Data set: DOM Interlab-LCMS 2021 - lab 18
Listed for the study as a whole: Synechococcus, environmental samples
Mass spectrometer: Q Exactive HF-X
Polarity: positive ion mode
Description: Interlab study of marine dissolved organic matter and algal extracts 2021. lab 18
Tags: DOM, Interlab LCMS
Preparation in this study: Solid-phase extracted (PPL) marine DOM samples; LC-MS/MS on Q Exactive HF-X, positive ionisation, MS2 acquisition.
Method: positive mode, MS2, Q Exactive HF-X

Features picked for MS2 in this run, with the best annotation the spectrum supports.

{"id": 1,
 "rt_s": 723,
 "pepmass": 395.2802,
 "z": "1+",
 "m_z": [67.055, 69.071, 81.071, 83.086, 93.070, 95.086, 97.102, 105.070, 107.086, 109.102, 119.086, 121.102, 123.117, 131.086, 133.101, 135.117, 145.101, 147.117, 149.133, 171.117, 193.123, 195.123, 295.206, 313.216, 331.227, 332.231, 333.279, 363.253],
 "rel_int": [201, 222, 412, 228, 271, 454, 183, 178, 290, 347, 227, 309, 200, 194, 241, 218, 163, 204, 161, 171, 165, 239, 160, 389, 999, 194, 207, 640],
 "annotation": ["C5H7+", "C5H9+", "C6H9+", "C6H11+", "C7H9+", "C7H11+", "C7H13+", "C8H9+", "C8H11+", "C8H13+", "C9H11+", "C9H13+", "C9H15+", "C10H11+", "C10H13+", "C10H15+", "C11H13+", "C11H15+", "C11H17+", "C13H15+", "C12H17O2+", "C8H19O5+", "C21H27O+", "C21H29O2+ (loss of C2H10O3)", "C21H31O3+ (loss of C2H8O2)", "", "C22H37O2+ (loss of CH2O3)", "C22H35O4+ (loss of CH4O)"]}
Annotation: Composition C23H39O5+; not identified further. (p = 1.00)

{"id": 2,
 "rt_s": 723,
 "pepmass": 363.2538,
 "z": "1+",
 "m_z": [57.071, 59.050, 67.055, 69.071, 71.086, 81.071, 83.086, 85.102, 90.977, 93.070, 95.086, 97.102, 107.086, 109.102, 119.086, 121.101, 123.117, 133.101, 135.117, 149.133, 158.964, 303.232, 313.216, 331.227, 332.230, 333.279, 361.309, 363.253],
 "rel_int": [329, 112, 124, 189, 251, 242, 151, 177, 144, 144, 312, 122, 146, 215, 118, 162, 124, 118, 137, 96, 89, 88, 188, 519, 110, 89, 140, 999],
 "annotation": ["C4H9+", "C3H7O+", "C5H7+", "C5H9+", "C5H11+", "C6H9+", "C6H11+", "C6H13+", "", "C7H9+", "C7H11+", "C7H13+", "C8H11+", "C8H13+", "C9H11+", "C9H13+", "C9H15+", "C10H13+", "C10H15+", "C11H17+", "", "C20H31O2+ (loss of C2H4O2)", "C21H29O2+ (loss of CH6O2)", "C21H31O3+ (loss of CH4O)", "", "", "", "C22H35O4+ precursor"]}
Annotation: Composition C22H35O4+; not identified further. (p = 1.00) Co-elutes with 1, which gives this ion as a fragment: possibly formed in the source.

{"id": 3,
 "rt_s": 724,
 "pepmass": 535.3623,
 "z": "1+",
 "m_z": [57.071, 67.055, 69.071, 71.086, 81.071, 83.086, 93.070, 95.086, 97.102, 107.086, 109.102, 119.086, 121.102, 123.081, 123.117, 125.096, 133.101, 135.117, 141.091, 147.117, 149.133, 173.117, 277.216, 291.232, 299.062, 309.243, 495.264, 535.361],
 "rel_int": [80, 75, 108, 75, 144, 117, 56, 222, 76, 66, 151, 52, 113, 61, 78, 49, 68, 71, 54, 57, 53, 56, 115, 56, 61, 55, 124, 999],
 "annotation": ["C4H9+", "C5H7+", "C5H9+", "C5H11+", "C6H9+", "C6H11+", "C7H9+", "C7H11+", "C7H13+", "C8H11+", "C8H13+", "C9H11+", "C9H13+", "C8H11O+", "C9H15+", "C8H13O+", "C10H13+", "C10H15+", "C8H13O2+", "C11H15+", "C11H17+", "C9H17O3+", "C18H29O2+", "", "", "C19H33O3+", "", "C29H52NaO7+ precursor"]}
Annotation: C29H52NaO7+; most likely C29H52O7 as [M+Na]+. No structure assigned. This ion alone may not settle the call. (p = 0.91)

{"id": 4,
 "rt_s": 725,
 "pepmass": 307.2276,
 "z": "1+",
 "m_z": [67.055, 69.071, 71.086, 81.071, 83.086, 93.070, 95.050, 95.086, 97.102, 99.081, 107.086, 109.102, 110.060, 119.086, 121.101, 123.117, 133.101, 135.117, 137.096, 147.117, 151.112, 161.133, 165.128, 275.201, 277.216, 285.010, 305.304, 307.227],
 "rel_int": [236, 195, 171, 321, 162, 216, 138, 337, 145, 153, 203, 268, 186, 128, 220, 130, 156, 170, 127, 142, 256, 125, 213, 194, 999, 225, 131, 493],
 "annotation": ["C5H7+", "C5H9+", "C5H11+", "C6H9+", "C6H11+", "C7H9+", "C6H7O+", "C7H11+", "C7H13+", "C6H11O+", "C8H11+", "C8H13+", "", "C9H11+", "C9H13+", "C9H15+", "C10H13+", "C10H15+", "C9H13O+", "C11H15+", "C10H15O+", "C12H17+", "C11H17O+", "", "C18H29O2+ (loss of CH2O)", "", "", "C19H31O3+ precursor"]}
Annotation: Level 3: related to FA 18:3;O, with +C (+12.0000 Da). So [M+H]+ of C19H30O3. The link is tentative.

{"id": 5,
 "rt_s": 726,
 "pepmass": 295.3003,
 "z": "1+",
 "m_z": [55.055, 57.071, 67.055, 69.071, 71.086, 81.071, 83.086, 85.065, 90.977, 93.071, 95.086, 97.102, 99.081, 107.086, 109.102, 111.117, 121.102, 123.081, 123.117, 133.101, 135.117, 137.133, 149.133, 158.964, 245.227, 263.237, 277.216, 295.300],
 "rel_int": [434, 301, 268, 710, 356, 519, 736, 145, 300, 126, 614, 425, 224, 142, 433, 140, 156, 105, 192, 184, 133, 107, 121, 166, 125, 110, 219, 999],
 "annotation": ["C4H7+", "C4H9+", "C5H7+", "C5H9+", "C5H11+", "C6H9+", "C6H11+", "C5H9O+", "", "C7H9+", "C7H11+", "C7H13+", "C6H11O+", "C8H11+", "C8H13+", "C8H15+", "C9H13+", "", "C9H15+", "", "C10H15+", "C10H17+", "C11H17+", "", "", "", "", "C20H39O+ precursor"]}
Annotation: Composition C20H39O+; not identified further. (p = 0.99)

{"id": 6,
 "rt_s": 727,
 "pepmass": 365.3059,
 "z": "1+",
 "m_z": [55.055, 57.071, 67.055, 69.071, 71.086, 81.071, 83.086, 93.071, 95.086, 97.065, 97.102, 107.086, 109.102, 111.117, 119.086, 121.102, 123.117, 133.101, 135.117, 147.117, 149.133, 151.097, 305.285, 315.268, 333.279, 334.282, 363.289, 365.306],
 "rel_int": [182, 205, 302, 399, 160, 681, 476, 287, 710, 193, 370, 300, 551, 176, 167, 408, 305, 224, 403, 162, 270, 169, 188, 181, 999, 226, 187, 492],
 "annotation": ["C4H7+", "C4H9+", "C5H7+", "C5H9+", "C5H11+", "C6H9+", "C6H11+", "C7H9+", "C7H11+", "C6H9O+", "C7H13+", "C8H11+", "C8H13+", "C8H15+", "C9H11+", "C9H13+", "C9H15+", "C10H13+", "C10H15+", "C11H15+", "C11H17+", "", "", "C22H35O+ (loss of CH6O2)", "C22H37O2+ (loss of CH4O)", "", "", "C23H41O3+ precursor"]}
Annotation: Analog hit: FA 18:1;O methyl ester | [M+H-H2O]+ | delta +70.0419 | +C4H6O. That gives C23H41O3+. The link is tentative.

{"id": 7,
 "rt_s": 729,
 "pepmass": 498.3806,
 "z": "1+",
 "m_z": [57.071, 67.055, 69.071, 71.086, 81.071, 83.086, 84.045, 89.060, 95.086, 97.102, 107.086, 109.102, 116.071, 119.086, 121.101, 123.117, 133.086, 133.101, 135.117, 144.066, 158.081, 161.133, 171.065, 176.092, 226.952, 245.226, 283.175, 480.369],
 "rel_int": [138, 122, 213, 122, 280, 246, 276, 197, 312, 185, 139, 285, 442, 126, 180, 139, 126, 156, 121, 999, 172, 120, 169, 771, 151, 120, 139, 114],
 "annotation": ["C4H9+", "C5H7+", "C5H9+", "C5H11+", "C6H9+", "C6H11+", "C4H6NO+", "", "C7H11+", "C7H13+", "C8H11+", "C8H13+", "C5H10NO2+", "C9H11+", "C9H13+", "C9H15+", "", "C10H13+", "C10H15+", "C6H10NO3+", "C7H12NO3+", "C12H17+", "C8H11O4+", "C7H14NO4+", "", "C18H29+", "", "C28H50NO5+ (loss of H2O)"]}
Annotation: C28H52NO6+; most likely C28H51NO6 as [M+H]+. No structure assigned. (p = 0.87).
Ranked candidates for C28H51NO6 [M+H]+: COC(=O)CCC(NC(=O)CCCCCCCCCCCCCCCCCCC(C)=O)C(=O)OC (in silico), p=19% | not listed, p=81%

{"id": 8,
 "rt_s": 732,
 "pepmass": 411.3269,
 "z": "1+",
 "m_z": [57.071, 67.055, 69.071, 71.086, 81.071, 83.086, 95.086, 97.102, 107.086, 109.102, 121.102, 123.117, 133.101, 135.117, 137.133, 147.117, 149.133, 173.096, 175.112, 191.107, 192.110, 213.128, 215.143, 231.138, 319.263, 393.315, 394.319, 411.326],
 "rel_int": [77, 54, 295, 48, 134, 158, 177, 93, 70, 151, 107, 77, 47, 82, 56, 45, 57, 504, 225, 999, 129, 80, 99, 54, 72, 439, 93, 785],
 "annotation": ["C4H9+", "C5H7+", "C5H9+", "C5H11+", "C6H9+", "C6H11+", "C7H11+", "C7H13+", "C8H11+", "C8H13+", "C9H13+", "C9H15+", "C10H13+", "C10H15+", "C10H17+", "C11H15+", "C11H17+", "C12H13O+", "C12H15O+", "C12H15O2+", "", "C15H17O+", "C15H19O+", "C15H19O2+", "C21H35O2+ (loss of C7H8)", "C28H41O+ (loss of H2O)", "", "C28H43O2+ precursor"]}
Annotation: Composition C28H43O2+; not identified further. Class: Steroids and steroid derivatives. (p = 1.00).
Ranked candidates: C=C(CCC(C)C1CCC2C3=C(CCC21C)C1(C)CCC(O)CC1=CC3=O)C(C)C as [M+H]+ (in silico), p=10% | Ergosterol peroxide, CC(C)C(C)C=CC(C)C1CCC2C1(C)CCC1C23C=CC2(CC(O)CCC12C)OO3 as [M+H-H2O]+, p=4% | not listed, p=86%

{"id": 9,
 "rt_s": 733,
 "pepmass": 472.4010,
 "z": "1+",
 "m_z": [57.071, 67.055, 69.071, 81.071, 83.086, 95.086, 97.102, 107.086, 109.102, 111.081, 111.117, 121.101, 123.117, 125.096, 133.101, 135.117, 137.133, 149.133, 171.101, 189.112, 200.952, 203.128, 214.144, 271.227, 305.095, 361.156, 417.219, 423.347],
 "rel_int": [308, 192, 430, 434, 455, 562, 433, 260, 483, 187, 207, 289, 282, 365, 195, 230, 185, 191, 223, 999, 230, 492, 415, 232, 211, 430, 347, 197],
 "annotation": ["C4H9+", "C5H7+", "C5H9+", "C6H9+", "C6H11+", "C7H11+", "C7H13+", "C8H11+", "C8H13+", "C7H11O+", "C8H15+", "C9H13+", "C9H15+", "C8H13O+", "C10H13+", "C10H15+", "C10H17+", "C11H17+", "C9H15O3+", "C9H17O4+", "", "C10H19O4+", "C11H20NO3+", "C16H31O3+", "", "", "", "C26H47O4+ (loss of CH7NO)"]}
Annotation: Composition C27H54NO5+; not identified further. (p = 0.99)

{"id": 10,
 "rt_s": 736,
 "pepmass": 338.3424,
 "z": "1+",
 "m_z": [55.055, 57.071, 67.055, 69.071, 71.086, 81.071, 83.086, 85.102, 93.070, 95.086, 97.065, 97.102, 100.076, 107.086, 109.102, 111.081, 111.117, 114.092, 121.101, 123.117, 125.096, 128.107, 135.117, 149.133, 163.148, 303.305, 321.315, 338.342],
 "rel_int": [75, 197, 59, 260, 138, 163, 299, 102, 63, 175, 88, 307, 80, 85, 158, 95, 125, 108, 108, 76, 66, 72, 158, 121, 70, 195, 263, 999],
 "annotation": ["C4H7+", "C4H9+", "C5H7+", "C5H9+", "C5H11+", "C6H9+", "C6H11+", "C6H13+", "C7H9+", "C7H11+", "C6H9O+", "C7H13+", "C5H10NO+", "C8H11+", "C8H13+", "C7H11O+", "C8H15+", "C6H12NO+", "C9H13+", "C9H15+", "C8H13O+", "C7H14NO+", "C10H15+", "C11H17+", "C12H19+", "C22H39+ (loss of H2O + NH3)", "C22H41O+ (loss of NH3)", "C22H44NO+ precursor"]}
Annotation: Composition C22H44NO+; not identified further. Class: Fatty Acyls. (p = 1.00)

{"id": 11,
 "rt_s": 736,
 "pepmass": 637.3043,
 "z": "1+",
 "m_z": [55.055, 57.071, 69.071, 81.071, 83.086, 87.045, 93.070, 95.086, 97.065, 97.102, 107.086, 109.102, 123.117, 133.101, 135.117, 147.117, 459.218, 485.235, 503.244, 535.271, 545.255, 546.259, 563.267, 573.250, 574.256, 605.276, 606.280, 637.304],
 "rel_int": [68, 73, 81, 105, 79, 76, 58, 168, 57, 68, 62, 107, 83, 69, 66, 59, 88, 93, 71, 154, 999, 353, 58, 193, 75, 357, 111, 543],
 "annotation": ["C4H7+", "C4H9+", "C5H9+", "C6H9+", "C6H11+", "C4H7O2+", "C7H9+", "C7H11+", "C6H9O+", "C7H13+", "C8H11+", "C8H13+", "C9H15+", "C10H13+", "C10H15+", "C11H15+", "", "", "", "C33H35N4O3+", "C34H33N4O3+ (loss of C3H8O3)", "", "C34H35N4O4+ (loss of C3H6O2)", "C35H33N4O4+ (loss of C2H8O2)", "", "C36H37N4O5+ (loss of CH4O)", "", "C37H41N4O6+ precursor"]}
Annotation: C37H41N4O6+; most likely C37H40N4O6 as [M+H]+. No structure assigned. Class: Tetrapyrroles and derivatives. (p = 0.93)

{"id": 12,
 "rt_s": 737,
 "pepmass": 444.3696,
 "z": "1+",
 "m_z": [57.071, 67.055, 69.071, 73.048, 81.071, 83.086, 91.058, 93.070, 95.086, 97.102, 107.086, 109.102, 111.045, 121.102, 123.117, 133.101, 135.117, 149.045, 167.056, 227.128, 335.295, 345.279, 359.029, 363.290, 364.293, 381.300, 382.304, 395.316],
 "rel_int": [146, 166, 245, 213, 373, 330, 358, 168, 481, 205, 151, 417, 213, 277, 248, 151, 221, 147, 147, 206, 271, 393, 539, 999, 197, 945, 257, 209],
 "annotation": ["C4H9+", "C5H7+", "C5H9+", "", "C6H9+", "C6H11+", "", "C7H9+", "C7H11+", "C7H13+", "C8H11+", "C8H13+", "C6H7O2+", "C9H13+", "C9H15+", "C10H13+", "C10H15+", "C5H9O5+", "", "C12H19O4+", "C22H39O2+", "C23H37O2+ (loss of C2H13NO3)", "", "C23H39O3+ (loss of C2H11NO2)", "", "C23H41O4+ (loss of C2H9NO)", "", "C24H43O4+ (loss of CH7NO)"]}
Annotation: C25H50NO5+; most likely C25H46O5 as [M+NH4]+. No structure assigned. (p = 0.99)

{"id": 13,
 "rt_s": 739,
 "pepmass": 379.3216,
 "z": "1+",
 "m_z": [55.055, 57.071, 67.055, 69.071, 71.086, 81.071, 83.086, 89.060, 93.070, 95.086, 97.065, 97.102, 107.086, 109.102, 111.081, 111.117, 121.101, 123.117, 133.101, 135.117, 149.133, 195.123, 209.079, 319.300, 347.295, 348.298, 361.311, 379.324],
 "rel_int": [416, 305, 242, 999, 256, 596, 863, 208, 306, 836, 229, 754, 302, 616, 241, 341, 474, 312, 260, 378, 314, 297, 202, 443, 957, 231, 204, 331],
 "annotation": ["C4H7+", "C4H9+", "C5H7+", "C5H9+", "C5H11+", "C6H9+", "C6H11+", "", "C7H9+", "C7H11+", "C6H9O+", "C7H13+", "C8H11+", "C8H13+", "C7H11O+", "C8H15+", "C9H13+", "C9H15+", "", "C10H15+", "C11H17+", "", "", "", "", "", "", "C24H43O3+ precursor"]}
Annotation: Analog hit: MG 16:1 | [M+H-H2O]+ | delta +68.0626 | +C5H8. Ion formula C24H43O3+. The link is tentative.

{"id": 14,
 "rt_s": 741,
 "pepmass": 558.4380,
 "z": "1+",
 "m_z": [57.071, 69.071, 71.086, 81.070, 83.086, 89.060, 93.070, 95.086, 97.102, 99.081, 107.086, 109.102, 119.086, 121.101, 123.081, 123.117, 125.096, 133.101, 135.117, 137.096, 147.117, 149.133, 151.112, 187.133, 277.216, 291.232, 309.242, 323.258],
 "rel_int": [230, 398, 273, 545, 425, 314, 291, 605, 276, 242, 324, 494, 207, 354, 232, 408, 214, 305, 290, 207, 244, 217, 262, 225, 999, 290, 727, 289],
 "annotation": ["C4H9+", "C5H9+", "C5H11+", "C6H9+", "C6H11+", "", "C7H9+", "C7H11+", "C7H13+", "C6H11O+", "C8H11+", "C8H13+", "C9H11+", "C9H13+", "C8H11O+", "C9H15+", "C8H13O+", "C10H13+", "C10H15+", "C9H13O+", "C11H15+", "C11H17+", "C10H15O+", "C10H19O3+", "C18H29O2+", "C19H31O2+", "C19H33O3+", "C20H35O3+"]}
Annotation: C31H60NO7+; most likely C31H56O7 as [M+NH4]+. No structure assigned. (p = 0.95)

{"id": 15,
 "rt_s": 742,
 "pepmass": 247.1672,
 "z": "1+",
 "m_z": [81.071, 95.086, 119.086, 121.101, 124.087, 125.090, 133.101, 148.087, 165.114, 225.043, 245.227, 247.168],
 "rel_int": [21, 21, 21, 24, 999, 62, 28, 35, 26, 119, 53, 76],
 "annotation": ["", "", "", "", "C6H10N3+", "", "", "", "", "", "", "C12H19N6+ precursor"]}
Annotation: Composition C12H19N6+; not identified further. (p = 0.98)

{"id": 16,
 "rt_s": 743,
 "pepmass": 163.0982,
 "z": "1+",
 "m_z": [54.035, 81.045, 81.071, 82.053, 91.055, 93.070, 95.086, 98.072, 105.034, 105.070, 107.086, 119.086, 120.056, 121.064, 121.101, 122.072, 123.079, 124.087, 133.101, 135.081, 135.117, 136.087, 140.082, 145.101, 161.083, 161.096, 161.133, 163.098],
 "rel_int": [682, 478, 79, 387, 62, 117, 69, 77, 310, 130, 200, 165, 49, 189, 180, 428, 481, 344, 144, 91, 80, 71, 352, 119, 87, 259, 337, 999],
 "annotation": ["C3H4N+", "C4H5N2+ (loss of C4H6N2)", "C6H9+ (loss of C2H2N4)", "", "", "", "", "C4H8N3+ (loss of C4H3N)", "", "", "", "", "C6H6N3+ (loss of C2H5N)", "C6H7N3+•", "", "C6H8N3+ (loss of C2H3N)", "C6H9N3+•", "C6H10N3+ (loss of C2HN)", "", "", "", "C7H10N3+ (loss of HCN)", "", "", "", "", "", "C8H11N4+ precursor"]}
Annotation: Composition C8H11N4+; not identified further. (p = 1.00)

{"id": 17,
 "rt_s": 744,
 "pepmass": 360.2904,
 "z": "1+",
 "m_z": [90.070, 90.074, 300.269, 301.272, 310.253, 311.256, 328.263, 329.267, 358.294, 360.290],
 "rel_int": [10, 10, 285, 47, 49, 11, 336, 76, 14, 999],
 "annotation": ["", "", "C21H34N+ (loss of C2H4O2)", "", "C22H32N+ (loss of CH6O2)", "", "C22H34NO+ (loss of CH4O)", "", "", "C23H38NO2+ precursor"]}
Annotation: Composition C23H38NO2+; not identified further. (p = 0.99)

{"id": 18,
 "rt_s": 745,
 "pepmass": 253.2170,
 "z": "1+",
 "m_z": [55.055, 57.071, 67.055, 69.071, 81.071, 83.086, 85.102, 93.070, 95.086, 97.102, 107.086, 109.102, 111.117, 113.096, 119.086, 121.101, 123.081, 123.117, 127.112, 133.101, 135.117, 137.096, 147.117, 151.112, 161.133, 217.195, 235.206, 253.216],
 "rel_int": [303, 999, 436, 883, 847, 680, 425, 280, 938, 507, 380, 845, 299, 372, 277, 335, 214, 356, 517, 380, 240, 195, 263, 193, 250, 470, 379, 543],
 "annotation": ["C4H7+", "C4H9+", "C5H7+", "C5H9+", "C6H9+", "C6H11+", "C6H13+", "C7H9+", "C7H11+", "C7H13+", "C8H11+", "C8H13+", "C8H15+", "C7H13O+", "C9H11+", "C9H13+", "C8H11O+", "C9H15+", "C8H15O+", "C10H13+", "C10H15+", "C9H13O+", "", "", "", "C16H25+ (loss of 2 H2O)", "C16H27O+ (loss of H2O)", "C16H29O2+ precursor"]}
Annotation: Level 3: related to FA 18:1, with -C2H6 (-30.0470 Da). Ion C16H29O2+, neutral C16H28O2. The scaffold is a hypothesis.

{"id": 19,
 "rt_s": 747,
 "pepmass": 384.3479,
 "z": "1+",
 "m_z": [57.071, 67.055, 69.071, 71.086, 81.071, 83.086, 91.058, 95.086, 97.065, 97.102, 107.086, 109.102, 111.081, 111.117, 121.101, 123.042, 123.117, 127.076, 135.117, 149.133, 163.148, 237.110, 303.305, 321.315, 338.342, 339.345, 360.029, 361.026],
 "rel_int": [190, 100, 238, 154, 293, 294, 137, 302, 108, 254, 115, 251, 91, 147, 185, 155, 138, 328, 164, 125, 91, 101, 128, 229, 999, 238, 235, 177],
 "annotation": ["C4H9+", "C5H7+", "C5H9+", "C5H11+", "C6H9+", "C6H11+", "", "C7H11+", "C6H9O+", "C7H13+", "C8H11+", "C8H13+", "C7H11O+", "C8H15+", "C9H13+", "", "C9H15+", "C7H11O2+", "C10H15+", "C11H17+", "C12H19+", "", "C22H39+ (loss of CH7NO3)", "C22H41O+ (loss of CH5NO2)", "C22H44NO+ (loss of CH2O2)", "", "", ""]}
Annotation: Composition C23H46NO3+; not identified further. (p = 0.96)

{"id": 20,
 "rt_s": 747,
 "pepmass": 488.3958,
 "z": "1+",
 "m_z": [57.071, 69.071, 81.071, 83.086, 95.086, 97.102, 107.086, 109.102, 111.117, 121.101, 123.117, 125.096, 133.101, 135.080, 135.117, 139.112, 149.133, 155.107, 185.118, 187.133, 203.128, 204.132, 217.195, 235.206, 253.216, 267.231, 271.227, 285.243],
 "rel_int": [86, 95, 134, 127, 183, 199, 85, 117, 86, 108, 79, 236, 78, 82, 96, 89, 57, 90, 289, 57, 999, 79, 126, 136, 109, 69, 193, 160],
 "annotation": ["C4H9+", "C5H9+", "C6H9+", "C6H11+", "C7H11+", "C7H13+", "C8H11+", "C8H13+", "C8H15+", "C9H13+", "C9H15+", "C8H13O+", "C10H13+", "C9H11O+", "C10H15+", "C9H15O+", "C11H17+", "C9H15O2+", "C10H17O3+", "C10H19O3+", "C10H19O4+", "", "C16H25+", "C16H27O+", "C16H29O2+", "C17H31O2+", "C16H31O3+", "C17H33O3+"]}
Annotation: C27H54NO6+; most likely C27H50O6 as [M+NH4]+. No structure assigned. (p = 0.94)

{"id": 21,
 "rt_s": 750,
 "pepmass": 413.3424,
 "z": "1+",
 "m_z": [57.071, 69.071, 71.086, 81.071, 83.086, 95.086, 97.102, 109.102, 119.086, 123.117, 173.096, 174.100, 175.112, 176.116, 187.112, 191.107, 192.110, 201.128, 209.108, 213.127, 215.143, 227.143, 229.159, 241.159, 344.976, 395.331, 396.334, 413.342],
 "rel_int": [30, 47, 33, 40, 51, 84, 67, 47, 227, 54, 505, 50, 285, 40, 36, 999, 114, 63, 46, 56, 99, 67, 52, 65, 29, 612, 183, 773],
 "annotation": ["", "C5H9+", "", "", "C6H11+", "C7H11+", "C7H13+", "C8H13+", "C9H11+", "C9H15+", "C12H13O+", "", "C12H15O+", "", "", "C12H15O2+", "", "C14H17O+", "", "C15H17O+", "C15H19O+", "C16H19O+", "C16H21O+", "C17H21O+", "", "C28H43O+ (loss of H2O)", "", "C28H45O2+ precursor"]}
Annotation: C28H45O2+; most likely C28H44O2 as [M+H]+. No structure assigned. Class: Steroids and steroid derivatives. (p = 0.95).
Ranked candidates for C28H44O2 [M+H]+: CC(C)C(C)CCC(C)C1CCC2C3=C(CCC21C)C1(C)CCC(O)CC1=CC3=O (in silico), p=20% | not listed, p=80%

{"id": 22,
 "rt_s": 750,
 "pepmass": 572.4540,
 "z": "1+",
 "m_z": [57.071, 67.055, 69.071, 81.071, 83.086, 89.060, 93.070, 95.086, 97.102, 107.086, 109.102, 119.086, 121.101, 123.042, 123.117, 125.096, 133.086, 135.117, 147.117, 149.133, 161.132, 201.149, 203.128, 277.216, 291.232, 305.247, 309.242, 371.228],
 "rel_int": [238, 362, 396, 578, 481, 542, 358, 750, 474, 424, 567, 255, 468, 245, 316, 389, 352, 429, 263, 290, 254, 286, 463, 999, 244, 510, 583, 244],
 "annotation": ["C4H9+", "C5H7+", "C5H9+", "C6H9+", "C6H11+", "", "C7H9+", "C7H11+", "C7H13+", "C8H11+", "C8H13+", "C9H11+", "C9H13+", "", "C9H15+", "C8H13O+", "", "C10H15+", "C11H15+", "C11H17+", "C12H17+", "C11H21O3+", "C10H19O4+", "C18H29O2+", "C19H31O2+", "C20H33O2+", "C19H33O3+", ""]}
Annotation: C32H62NO7+; most likely C32H58O7 as [M+NH4]+. No structure assigned. (p = 0.96)
